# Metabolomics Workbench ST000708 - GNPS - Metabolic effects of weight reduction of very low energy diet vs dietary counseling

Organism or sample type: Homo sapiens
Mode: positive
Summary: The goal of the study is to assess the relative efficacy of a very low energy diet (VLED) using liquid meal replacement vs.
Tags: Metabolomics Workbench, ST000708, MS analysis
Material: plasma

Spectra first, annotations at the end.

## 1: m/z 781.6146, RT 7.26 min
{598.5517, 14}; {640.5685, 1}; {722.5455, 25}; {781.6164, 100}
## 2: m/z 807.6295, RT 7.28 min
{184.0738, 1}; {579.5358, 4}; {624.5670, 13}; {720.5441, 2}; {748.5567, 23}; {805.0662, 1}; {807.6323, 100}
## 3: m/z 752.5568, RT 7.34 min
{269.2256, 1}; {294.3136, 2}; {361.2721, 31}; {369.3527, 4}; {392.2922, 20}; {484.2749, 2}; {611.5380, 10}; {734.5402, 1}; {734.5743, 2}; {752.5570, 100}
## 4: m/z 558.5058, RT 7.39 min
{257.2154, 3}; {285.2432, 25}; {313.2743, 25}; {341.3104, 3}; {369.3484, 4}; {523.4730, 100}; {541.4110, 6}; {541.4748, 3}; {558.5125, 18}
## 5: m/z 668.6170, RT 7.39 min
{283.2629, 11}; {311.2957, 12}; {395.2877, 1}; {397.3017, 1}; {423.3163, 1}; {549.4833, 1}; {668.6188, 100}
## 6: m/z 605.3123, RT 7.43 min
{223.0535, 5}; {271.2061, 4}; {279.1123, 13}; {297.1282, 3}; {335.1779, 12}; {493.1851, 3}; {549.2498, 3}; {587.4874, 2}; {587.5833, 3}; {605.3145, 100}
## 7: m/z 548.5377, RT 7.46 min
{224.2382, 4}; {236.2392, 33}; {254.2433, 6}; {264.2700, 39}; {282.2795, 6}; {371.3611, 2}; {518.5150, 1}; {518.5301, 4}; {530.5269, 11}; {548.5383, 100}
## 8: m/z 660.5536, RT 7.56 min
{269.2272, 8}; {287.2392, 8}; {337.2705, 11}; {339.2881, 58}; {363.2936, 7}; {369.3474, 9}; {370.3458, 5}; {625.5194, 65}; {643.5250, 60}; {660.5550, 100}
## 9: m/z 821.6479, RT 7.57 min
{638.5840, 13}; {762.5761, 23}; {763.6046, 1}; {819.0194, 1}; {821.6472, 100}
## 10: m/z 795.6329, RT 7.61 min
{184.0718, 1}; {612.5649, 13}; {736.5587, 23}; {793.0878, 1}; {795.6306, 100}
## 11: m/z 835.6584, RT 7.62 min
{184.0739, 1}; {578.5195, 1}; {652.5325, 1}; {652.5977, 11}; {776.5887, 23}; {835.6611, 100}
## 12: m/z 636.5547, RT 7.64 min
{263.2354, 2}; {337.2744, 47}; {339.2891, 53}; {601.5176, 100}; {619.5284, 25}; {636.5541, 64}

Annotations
1 (781.6146): C43H87N2NaO6P+; most likely C43H87N2O6P as [M+Na]+. No structure assigned.
Assigned peaks: m/z 781.6164 C43H87N2NaO6P+ precursor; m/z 722.5455 C40H78NNaO6P+ loss of C3H9N; m/z 640.5685 C42H74NO3+
2 (807.6295): Lipid SM 40:2;O2 (C45H89N2O6P, [M+Na]+); chains and positions are not fixed.
Assigned peaks: m/z 807.6323 C45H89N2NaO6P+ precursor; m/z 748.5567 C42H80NNaO6P+ loss of C3H9N
3 (752.5568): Lipid PE O-38:5 (C43H78NO7P, [M+H]+); chains and positions are not fixed.
Assigned peaks: m/z 752.5570 C43H79NO7P+ precursor; m/z 611.5380 C41H71O3+; m/z 369.3527 C27H45+; m/z 361.2721 C23H37O3+; m/z 294.3136 C20H40N+
4 (558.5058): Fragments are those of a diacylglycerol. Mass fits DG 14:0_16:0, C33H64O5, as [M+NH4]+.
Assigned peaks: m/z 558.5125 C33H68NO5+ precursor; m/z 523.4730 C33H63O4+ loss of H2O + NH3; m/z 313.2743 C19H37O3+; m/z 285.2432 C17H33O3+
5 (668.6170): Composition C41H82NO5+; not identified further.
Assigned peaks: m/z 668.6188 C41H82NO5+ precursor; m/z 311.2957 C20H39O2+; m/z 283.2629 C18H35O2+
6 (605.3123): [M+H]+ of C33H50O6P2. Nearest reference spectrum Bis (2,4-di-tert-butylphenyl) pentaerythritol diphosphite, CC(C)(C)c1ccc(OP2OCC3(CO2)COP(Oc2ccc(C(C)(C)C)cc2C(C)(C)C)OC3)c(C(C)(C)C)c1; the fit is partial, so an isomer is as likely.
Assigned peaks: m/z 605.3145 C33H51O6P2+ precursor; m/z 335.1779 C19H28O3P+; m/z 297.1282 C22H17O+; m/z 279.1123 C8H25O6P2+; m/z 271.2061 C19H27O+
7 (548.5377): Lipid: Cer 36:1;O2 (C36H71NO3, [M+H-H2O]+).
Assigned peaks: m/z 548.5383 C36H70NO2+ precursor; m/z 530.5269 C36H68NO+ loss of H2O; m/z 518.5301 C35H68NO+ loss of CH2O; m/z 282.2795 C18H36NO+; m/z 264.2700 C18H34N+; m/z 224.2382 C15H30N+
8 (660.5536): diacylglycerol; DG 18:1_20:4; C41H70O5; [M+NH4]+. Chain lengths come from the fragments; sn-positions and double-bond positions are open.
Assigned peaks: m/z 660.5550 C41H74NO5+ precursor; m/z 643.5250 C41H71O5+ loss of NH3; m/z 625.5194 C41H69O4+ loss of H2O + NH3; m/z 370.3458 C26H44N+; m/z 363.2936 C26H37N+•; m/z 339.2881 C21H39O3+; m/z 269.2272 C20H29+
9 (821.6479): C46H91N2NaO6P+; most likely C46H91N2O6P as [M+Na]+. No structure assigned. Class: Sphingolipids.
Assigned peaks: m/z 821.6472 C46H91N2NaO6P+ precursor; m/z 762.5761 C43H82NNaO6P+ loss of C3H9N
10 (795.6329): C44H89N2NaO6P+; most likely C44H89N2O6P as [M+Na]+. No structure assigned.
Assigned peaks: m/z 795.6306 C44H89N2NaO6P+ precursor; m/z 736.5587 C41H80NNaO6P+ loss of C3H9N
11 (835.6584): Lipid SM 42:2;O2 (C47H93N2O6P, [M+Na]+); chains and positions are not fixed.
Assigned peaks: m/z 835.6611 C47H93N2NaO6P+ precursor; m/z 776.5887 C44H84NNaO6P+ loss of C3H9N
12 (636.5547): Lipid: DG 18:1_18:2 (C39H70O5, [M+NH4]+).
Assigned peaks: m/z 636.5541 C39H74NO5+ precursor; m/z 619.5284 C39H71O5+ loss of NH3; m/z 601.5176 C39H69O4+ loss of H2O + NH3; m/z 339.2891 C21H39O3+; m/z 337.2744 C21H37O3+
